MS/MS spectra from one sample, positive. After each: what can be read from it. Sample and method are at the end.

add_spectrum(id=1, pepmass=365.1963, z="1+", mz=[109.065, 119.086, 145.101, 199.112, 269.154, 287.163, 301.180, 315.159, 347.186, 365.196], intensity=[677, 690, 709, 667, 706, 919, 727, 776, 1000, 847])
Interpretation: Ion formula C20H29O6+; adduct and structure open. Confidence 1.00. RT 475 s.
Peak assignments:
  109.065: C7H9O+
  119.086: C9H11+
  199.112: C14H15O+
  269.154: C18H21O2+ (C2H8O4 lost)
  287.163: C18H23O3+ (C2H6O3 lost)
  301.180: C19H25O3+ (CH2O2 + H2O lost)
  315.159: C19H23O4+ (CH6O2 lost)
  347.186: C20H27O5+ (H2O lost)
  365.196: C20H29O6+ (precursor)

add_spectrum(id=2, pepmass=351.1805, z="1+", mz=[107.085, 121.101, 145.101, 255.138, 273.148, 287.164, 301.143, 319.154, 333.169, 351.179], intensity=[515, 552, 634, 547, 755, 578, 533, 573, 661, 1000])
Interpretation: Ion formula C19H27O6+; adduct and structure open. Confidence 1.00. RT 477 s.
Peak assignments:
  107.085: C8H11+
  121.101: C9H13+
  255.138: C17H19O2+ (C2H8O4 lost)
  273.148: C17H21O3+ (C2H6O3 lost)
  287.164: C18H23O3+ (CH2O2 + H2O lost)
  301.143: C18H21O4+ (CH6O2 lost)
  319.154: C18H23O5+ (CH4O lost)
  333.169: C19H25O5+ (H2O lost)
  351.179: C19H27O6+ (precursor)

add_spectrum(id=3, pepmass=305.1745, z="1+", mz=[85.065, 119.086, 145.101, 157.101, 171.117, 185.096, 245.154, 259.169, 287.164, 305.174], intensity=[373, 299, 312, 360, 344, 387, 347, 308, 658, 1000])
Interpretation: Ion formula C18H25O4+; adduct and structure open. Confidence 0.99. RT 485 s.
Peak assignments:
  85.065: C5H9O+
  119.086: C9H11+
  157.101: C12H13+
  171.117: C13H15+
  185.096: C13H13O+
  245.154: C16H21O2+ (C2H4O2 lost)
  259.169: C17H23O2+ (CH2O2 lost)
  287.164: C18H23O3+ (H2O lost)
  305.174: C18H25O4+ (precursor)

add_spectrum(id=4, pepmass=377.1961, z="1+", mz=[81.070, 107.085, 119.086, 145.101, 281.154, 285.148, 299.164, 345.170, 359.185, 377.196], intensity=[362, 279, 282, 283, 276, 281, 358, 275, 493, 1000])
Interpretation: Ion formula C21H29O6+; adduct and structure open. Confidence 1.00. RT 476 s.
Peak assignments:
  81.070: C6H9+
  107.085: C8H11+
  119.086: C9H11+
  281.154: C19H21O2+ (C2H8O4 lost)
  285.148: C18H21O3+ (C3H8O3 lost)
  299.164: C19H23O3+ (C2H6O3 lost)
  345.170: C20H25O5+ (CH4O lost)
  359.185: C21H27O5+ (H2O lost)
  377.196: C21H29O6+ (precursor)

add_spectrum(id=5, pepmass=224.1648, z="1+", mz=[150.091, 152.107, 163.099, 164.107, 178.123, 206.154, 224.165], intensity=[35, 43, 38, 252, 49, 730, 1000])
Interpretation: Ion formula C13H22NO2+; adduct and structure open. Confidence 1.00. RT 480 s.
Peak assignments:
  150.091: C9H12NO+ (C4H10O lost)
  152.107: C9H14NO+ (C4H8O lost)
  164.107: C10H14NO+ (C3H8O lost)
  178.123: C11H16NO+ (C2H6O lost)
  206.154: C13H20NO+ (H2O lost)
  224.165: C13H22NO2+ (precursor)

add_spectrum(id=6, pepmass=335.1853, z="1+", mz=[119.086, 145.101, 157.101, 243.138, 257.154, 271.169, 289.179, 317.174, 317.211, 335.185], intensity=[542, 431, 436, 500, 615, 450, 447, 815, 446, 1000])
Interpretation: Ion formula C19H27O5+; adduct and structure open. Confidence 1.00. RT 476 s.
Peak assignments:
  119.086: C9H11+
  157.101: C12H13+
  243.138: C16H19O2+ (C3H8O3 lost)
  257.154: C17H21O2+ (C2H6O3 lost)
  271.169: C18H23O2+ (CH2O2 + H2O lost)
  289.179: C18H25O3+ (CH2O2 lost)
  317.174: C19H25O4+ (H2O lost)
  335.185: C19H27O5+ (precursor)

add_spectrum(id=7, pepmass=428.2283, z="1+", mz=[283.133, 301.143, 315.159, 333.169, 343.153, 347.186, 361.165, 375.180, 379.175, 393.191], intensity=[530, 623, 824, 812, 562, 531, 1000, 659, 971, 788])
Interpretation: C21H34NO8+; most likely C21H30O8 as [M+NH4]+. No structure assigned. Confidence 0.96. RT 471 s.
Peak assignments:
  283.133: C18H19O3+
  301.143: C18H21O4+
  315.159: C19H23O4+
  333.169: C19H25O5+ (C2H9NO3 lost)
  343.153: C20H23O5+ (CH11NO3 lost)
  347.186: C20H27O5+ (CH7NO3 lost)
  361.165: C20H25O6+ (CH9NO2 lost)
  375.180: C21H27O6+ (2 H2O + NH3 lost)
  379.175: C20H27O7+ (CH7NO lost)
  393.191: C21H29O7+ (H2O + NH3 lost)

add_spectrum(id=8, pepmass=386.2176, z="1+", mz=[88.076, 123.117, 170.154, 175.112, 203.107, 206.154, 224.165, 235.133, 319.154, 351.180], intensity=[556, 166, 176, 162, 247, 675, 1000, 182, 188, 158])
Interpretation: Ion formula C19H32NO7+; adduct and structure open. Confidence 0.97. RT 474 s.
Peak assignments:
  88.076: C4H10NO+
  123.117: C9H15+
  170.154: C10H20NO+
  175.112: C12H15O+
  203.107: C13H15O2+
  206.154: C13H20NO+
  224.165: C13H22NO2+
  235.133: C14H19O3+
  319.154: C18H23O5+ (CH9NO2 lost)
  351.180: C19H27O6+ (H2O + NH3 lost)

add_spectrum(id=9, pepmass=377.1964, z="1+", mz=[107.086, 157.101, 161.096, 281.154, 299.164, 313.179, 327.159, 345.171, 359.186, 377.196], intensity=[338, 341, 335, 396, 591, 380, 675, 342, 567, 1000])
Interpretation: Ion formula C21H29O6+; adduct and structure open. Class: Prenol lipids. Confidence 1.00. RT 482 s.
Peak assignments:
  107.086: C8H11+
  157.101: C12H13+
  161.096: C11H13O+
  281.154: C19H21O2+ (C2H8O4 lost)
  299.164: C19H23O3+ (C2H6O3 lost)
  313.179: C20H25O3+ (CH2O2 + H2O lost)
  327.159: C20H23O4+ (CH6O2 lost)
  345.171: C20H25O5+ (CH4O lost)
  359.186: C21H27O5+ (H2O lost)
  377.196: C21H29O6+ (precursor)

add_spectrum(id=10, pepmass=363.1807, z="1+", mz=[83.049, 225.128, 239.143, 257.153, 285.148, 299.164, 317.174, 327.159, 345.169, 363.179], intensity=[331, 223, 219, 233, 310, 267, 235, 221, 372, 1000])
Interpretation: Ion formula C20H27O6+; adduct and structure open. Confidence 1.00. RT 475 s.
Peak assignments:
  83.049: C5H7O+
  225.128: C16H17O+
  239.143: C17H19O+
  257.153: C17H21O2+
  285.148: C18H21O3+ (C2H6O3 lost)
  299.164: C19H23O3+ (CH2O2 + H2O lost)
  317.174: C19H25O4+ (CH2O2 lost)
  327.159: C20H23O4+ (2 H2O lost)
  345.169: C20H25O5+ (H2O lost)
  363.179: C20H27O6+ (precursor)

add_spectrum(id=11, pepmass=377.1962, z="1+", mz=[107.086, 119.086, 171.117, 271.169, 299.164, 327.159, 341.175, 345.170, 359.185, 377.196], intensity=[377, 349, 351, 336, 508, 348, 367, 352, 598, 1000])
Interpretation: Ion formula C21H29O6+; adduct and structure open. Class: Prenol lipids. Confidence 1.00. RT 470 s.
Peak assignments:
  107.086: C8H11+
  119.086: C9H11+
  171.117: C13H15+
  271.169: C18H23O2+
  299.164: C19H23O3+ (C2H6O3 lost)
  327.159: C20H23O4+ (CH6O2 lost)
  341.175: C21H25O4+ (2 H2O lost)
  345.170: C20H25O5+ (CH4O lost)
  359.185: C21H27O5+ (H2O lost)
  377.196: C21H29O6+ (precursor)

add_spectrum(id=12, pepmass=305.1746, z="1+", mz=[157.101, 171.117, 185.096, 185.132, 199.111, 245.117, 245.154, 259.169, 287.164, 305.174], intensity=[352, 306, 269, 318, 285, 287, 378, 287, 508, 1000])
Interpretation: Ion formula C18H25O4+; adduct and structure open. Confidence 1.00. RT 472 s.
Peak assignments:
  157.101: C12H13+
  171.117: C13H15+
  185.096: C13H13O+
  185.132: C14H17+
  199.111: C14H15O+
  245.117: C15H17O3+ (C3H8O lost)
  245.154: C16H21O2+ (C2H4O2 lost)
  259.169: C17H23O2+ (CH2O2 lost)
  287.164: C18H23O3+ (H2O lost)
  305.174: C18H25O4+ (precursor)

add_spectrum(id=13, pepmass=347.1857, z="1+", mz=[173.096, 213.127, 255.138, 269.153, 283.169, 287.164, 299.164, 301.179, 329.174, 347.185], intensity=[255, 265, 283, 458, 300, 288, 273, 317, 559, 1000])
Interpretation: Ion formula C20H27O5+; adduct and structure open. Confidence 1.00. RT 475 s.
Peak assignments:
  173.096: C12H13O+
  213.127: C15H17O+
  255.138: C17H19O2+ (C3H8O3 lost)
  269.153: C18H21O2+ (C2H6O3 lost)
  283.169: C19H23O2+ (CH2O2 + H2O lost)
  287.164: C18H23O3+ (C2H4O2 lost)
  299.164: C19H23O3+ (CH4O2 lost)
  301.179: C19H25O3+ (CH2O2 lost)
  329.174: C20H25O4+ (H2O lost)
  347.185: C20H27O5+ (precursor)

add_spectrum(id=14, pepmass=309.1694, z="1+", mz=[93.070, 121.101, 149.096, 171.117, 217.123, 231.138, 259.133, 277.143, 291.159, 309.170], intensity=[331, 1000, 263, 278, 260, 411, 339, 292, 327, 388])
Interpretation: Ion formula C17H25O5+; adduct and structure open. Confidence 1.00. RT 476 s.
Peak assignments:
  93.070: C7H9+
  121.101: C9H13+
  149.096: C10H13O+
  171.117: C13H15+
  217.123: C14H17O2+ (C3H8O3 lost)
  231.138: C15H19O2+ (C2H6O3 lost)
  259.133: C16H19O3+ (CH6O2 lost)
  277.143: C16H21O4+ (CH4O lost)
  291.159: C17H23O4+ (H2O lost)
  309.170: C17H25O5+ (precursor)

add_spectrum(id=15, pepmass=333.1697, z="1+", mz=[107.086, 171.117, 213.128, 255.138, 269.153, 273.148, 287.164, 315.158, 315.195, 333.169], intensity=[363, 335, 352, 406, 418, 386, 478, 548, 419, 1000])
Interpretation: Ion formula C19H25O5+; adduct and structure open. Confidence 1.00. RT 475 s.
Peak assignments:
  107.086: C8H11+
  171.117: C13H15+
  213.128: C15H17O+
  255.138: C17H19O2+ (C2H6O3 lost)
  269.153: C18H21O2+ (CH2O2 + H2O lost)
  273.148: C17H21O3+ (C2H4O2 lost)
  287.164: C18H23O3+ (CH2O2 lost)
  315.158: C19H23O4+ (H2O lost)
  333.169: C19H25O5+ (precursor)

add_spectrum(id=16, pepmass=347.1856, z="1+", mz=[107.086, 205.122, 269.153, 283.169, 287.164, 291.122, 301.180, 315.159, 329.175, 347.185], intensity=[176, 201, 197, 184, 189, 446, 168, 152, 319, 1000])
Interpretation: Ion formula C20H27O5+; adduct and structure open. Confidence 1.00. RT 482 s.
Peak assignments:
  107.086: C8H11+
  205.122: C13H17O2+
  269.153: C18H21O2+ (C2H6O3 lost)
  283.169: C19H23O2+ (CH2O2 + H2O lost)
  287.164: C18H23O3+ (C2H4O2 lost)
  291.122: C16H19O5+ (C4H8 lost)
  301.180: C19H25O3+ (CH2O2 lost)
  315.159: C19H23O4+ (CH4O lost)
  329.175: C20H25O4+ (H2O lost)
  347.185: C20H27O5+ (precursor)

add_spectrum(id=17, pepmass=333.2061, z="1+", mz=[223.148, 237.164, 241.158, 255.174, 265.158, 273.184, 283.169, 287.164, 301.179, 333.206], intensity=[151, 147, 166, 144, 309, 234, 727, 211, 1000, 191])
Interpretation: Ion formula C20H29O4+; adduct and structure open. Confidence 1.00. RT 480 s.
Peak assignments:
  223.148: C17H19+
  237.164: C18H21+ (C2H8O4 lost)
  241.158: C17H21O+ (C3H8O3 lost)
  255.174: C18H23O+ (C2H6O3 lost)
  265.158: C19H21O+ (CH8O3 lost)
  273.184: C18H25O2+ (C2H4O2 lost)
  283.169: C19H23O2+ (CH6O2 lost)
  287.164: C18H23O3+ (C2H6O lost)
  301.179: C19H25O3+ (CH4O lost)
  333.206: C20H29O4+ (precursor)

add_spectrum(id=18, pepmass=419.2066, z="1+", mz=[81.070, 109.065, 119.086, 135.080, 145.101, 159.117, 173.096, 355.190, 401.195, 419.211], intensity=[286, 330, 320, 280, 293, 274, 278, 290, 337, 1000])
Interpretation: No confident match or formula. RT 478 s.

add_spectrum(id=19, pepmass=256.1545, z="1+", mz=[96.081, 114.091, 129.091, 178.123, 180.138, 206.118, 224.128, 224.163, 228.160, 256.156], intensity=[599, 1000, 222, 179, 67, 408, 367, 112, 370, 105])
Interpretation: Ion formula C13H22NO4+; adduct and structure open. Class: Fatty Acyls. Confidence 1.00. RT 482 s.
Peak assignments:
  96.081: C6H10N+
  114.091: C6H12NO+
  129.091: C7H13O2+
  178.123: C11H16NO+ (C2H6O3 lost)
  180.138: C11H18NO+ (C2H4O3 lost)
  206.118: C12H16NO2+ (CH6O2 lost)
  224.128: C12H18NO3+ (CH4O lost)
  228.160: C12H22NO3+ (CO lost)
  256.156: C13H22NO4+ (precursor)

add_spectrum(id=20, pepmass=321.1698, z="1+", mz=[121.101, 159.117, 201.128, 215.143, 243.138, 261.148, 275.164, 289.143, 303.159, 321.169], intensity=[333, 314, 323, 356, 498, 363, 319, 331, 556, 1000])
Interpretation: C18H25O5+; most likely C18H24O5 as [M+H]+. No structure assigned. Confidence 0.87. RT 471 s.
Peak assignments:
  121.101: C9H13+
  159.117: C12H15+
  201.128: C14H17O+
  215.143: C15H19O+
  243.138: C16H19O2+ (C2H6O3 lost)
  261.148: C16H21O3+ (C2H4O2 lost)
  275.164: C17H23O3+ (CH2O2 lost)
  289.143: C17H21O4+ (CH4O lost)
  303.159: C18H23O4+ (H2O lost)
  321.169: C18H25O5+ (precursor)

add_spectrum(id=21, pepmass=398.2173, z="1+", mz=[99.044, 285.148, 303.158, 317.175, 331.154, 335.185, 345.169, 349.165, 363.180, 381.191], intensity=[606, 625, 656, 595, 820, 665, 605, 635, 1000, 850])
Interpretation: Ion formula C20H32NO7+; adduct and structure open. Confidence 1.00. RT 479 s.
Peak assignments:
  99.044: C5H7O2+
  285.148: C18H21O3+
  303.158: C18H23O4+ (C2H9NO3 lost)
  317.175: C19H25O4+ (CH7NO3 lost)
  331.154: C19H23O5+ (CH9NO2 lost)
  335.185: C19H27O5+ (CH5NO2 lost)
  345.169: C20H25O5+ (2 H2O + NH3 lost)
  349.165: C19H25O6+ (CH7NO lost)
  363.180: C20H27O6+ (H2O + NH3 lost)
  381.191: C20H29O7+ (NH3 lost)

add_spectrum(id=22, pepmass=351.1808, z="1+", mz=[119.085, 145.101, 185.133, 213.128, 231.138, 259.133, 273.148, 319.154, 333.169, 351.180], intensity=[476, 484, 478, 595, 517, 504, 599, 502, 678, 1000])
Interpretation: Ion formula C19H27O6+; adduct and structure open. Confidence 1.00. RT 472 s.
Peak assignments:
  119.085: C9H11+
  185.133: C14H17+
  213.128: C15H17O+
  231.138: C15H19O2+
  259.133: C16H19O3+ (C3H8O3 lost)
  273.148: C17H21O3+ (C2H6O3 lost)
  319.154: C18H23O5+ (CH4O lost)
  333.169: C19H25O5+ (H2O lost)
  351.180: C19H27O6+ (precursor)

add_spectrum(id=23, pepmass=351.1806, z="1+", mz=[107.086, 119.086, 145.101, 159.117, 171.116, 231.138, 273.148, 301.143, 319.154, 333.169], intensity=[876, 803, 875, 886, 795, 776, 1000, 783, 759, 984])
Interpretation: No confident match or formula. RT 484 s.

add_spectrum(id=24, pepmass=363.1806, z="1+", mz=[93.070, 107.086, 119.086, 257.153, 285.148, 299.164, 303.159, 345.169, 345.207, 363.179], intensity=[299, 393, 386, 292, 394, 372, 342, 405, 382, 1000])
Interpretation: Ion formula C20H27O6+; adduct and structure open. Confidence 1.00. RT 483 s.
Peak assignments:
  93.070: C7H9+
  107.086: C8H11+
  119.086: C9H11+
  257.153: C17H21O2+
  285.148: C18H21O3+ (C2H6O3 lost)
  299.164: C19H23O3+ (CH2O2 + H2O lost)
  303.159: C18H23O4+ (C2H4O2 lost)
  345.169: C20H25O5+ (H2O lost)
  363.179: C20H27O6+ (precursor)

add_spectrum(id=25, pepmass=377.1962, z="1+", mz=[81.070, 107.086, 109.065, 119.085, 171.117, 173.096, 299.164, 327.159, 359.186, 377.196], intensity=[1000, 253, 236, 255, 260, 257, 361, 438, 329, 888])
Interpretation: Ion formula C21H29O6+; adduct and structure open. Confidence 1.00. RT 488 s.
Peak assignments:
  81.070: C6H9+
  107.086: C8H11+
  109.065: C7H9O+
  119.085: C9H11+
  171.117: C13H15+
  173.096: C12H13O+
  299.164: C19H23O3+ (C2H6O3 lost)
  327.159: C20H23O4+ (CH6O2 lost)
  359.186: C21H27O5+ (H2O lost)
  377.196: C21H29O6+ (precursor)

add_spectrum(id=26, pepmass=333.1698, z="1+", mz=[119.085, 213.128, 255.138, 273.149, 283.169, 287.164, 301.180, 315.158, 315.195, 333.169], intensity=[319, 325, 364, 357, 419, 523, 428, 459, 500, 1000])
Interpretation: Ion formula C19H25O5+; adduct and structure open. Confidence 1.00. RT 482 s.
Peak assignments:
  119.085: C9H11+
  213.128: C15H17O+
  255.138: C17H19O2+ (C2H6O3 lost)
  273.149: C17H21O3+ (C2H4O2 lost)
  287.164: C18H23O3+ (CH2O2 lost)
  315.158: C19H23O4+ (H2O lost)
  333.169: C19H25O5+ (precursor)

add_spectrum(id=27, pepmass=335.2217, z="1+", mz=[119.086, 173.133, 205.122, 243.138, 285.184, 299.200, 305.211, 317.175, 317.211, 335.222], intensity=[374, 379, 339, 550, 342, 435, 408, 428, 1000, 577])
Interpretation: Ion formula C20H31O4+; adduct and structure open. Confidence 1.00. RT 486 s.
Peak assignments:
  119.086: C9H11+
  173.133: C13H17+
  205.122: C13H17O2+
  285.184: C19H25O2+ (CH6O2 lost)
  299.200: C20H27O2+ (2 H2O lost)
  305.211: C19H29O3+ (CH2O lost)
  317.211: C20H29O3+ (H2O lost)
  335.222: C20H31O4+ (precursor)

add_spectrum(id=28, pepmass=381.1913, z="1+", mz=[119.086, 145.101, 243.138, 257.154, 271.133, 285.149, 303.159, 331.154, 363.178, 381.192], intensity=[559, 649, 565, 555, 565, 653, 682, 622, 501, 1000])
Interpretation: C20H29O7+; most likely C20H28O7 as [M+H]+. No structure assigned. Confidence 0.94. RT 485 s.
Peak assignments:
  119.086: C9H11+
  243.138: C16H19O2+
  257.154: C17H21O2+
  271.133: C17H19O3+
  285.149: C18H21O3+ (C2H8O4 lost)
  303.159: C18H23O4+ (C2H6O3 lost)
  331.154: C19H23O5+ (CH6O2 lost)
  381.192: C20H29O7+ (precursor)

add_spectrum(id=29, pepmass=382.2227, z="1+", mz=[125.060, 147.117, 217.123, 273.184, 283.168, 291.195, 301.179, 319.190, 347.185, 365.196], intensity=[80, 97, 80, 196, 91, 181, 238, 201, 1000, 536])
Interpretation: C20H32NO6+; most likely C20H28O6 as [M+NH4]+. No structure assigned. Confidence 1.00. RT 484 s.
Peak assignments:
  125.060: C7H9O2+
  147.117: C11H15+
  217.123: C14H17O2+
  273.184: C18H25O2+
  283.168: C19H23O2+ (CH9NO4 lost)
  291.195: C18H27O3+ (C2H5NO3 lost)
  301.179: C19H25O3+ (CH7NO3 lost)
  319.190: C19H27O4+ (CH5NO2 lost)
  347.185: C20H27O5+ (H2O + NH3 lost)
  365.196: C20H29O6+ (NH3 lost)

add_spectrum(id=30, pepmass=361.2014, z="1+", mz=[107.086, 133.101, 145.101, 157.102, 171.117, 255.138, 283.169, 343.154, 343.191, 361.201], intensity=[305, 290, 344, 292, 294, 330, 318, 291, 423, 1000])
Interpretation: Ion formula C21H29O5+; adduct and structure open. Confidence 1.00. RT 486 s.
Peak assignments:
  107.086: C8H11+
  157.102: C12H13+
  171.117: C13H15+
  255.138: C17H19O2+
  283.169: C19H23O2+ (C2H6O3 lost)
  343.191: C21H27O4+ (H2O lost)
  361.201: C21H29O5+ (precursor)

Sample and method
Source given for the study: environmental samples
Instrument: Q Exactive
Preparation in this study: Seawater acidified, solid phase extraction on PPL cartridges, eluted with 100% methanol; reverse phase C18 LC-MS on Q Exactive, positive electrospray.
Extract: solid phase extraction (PPL), methanol
Method: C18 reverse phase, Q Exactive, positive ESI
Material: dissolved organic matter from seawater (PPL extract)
Project: Lab ETNP 2017 and 2018
Repository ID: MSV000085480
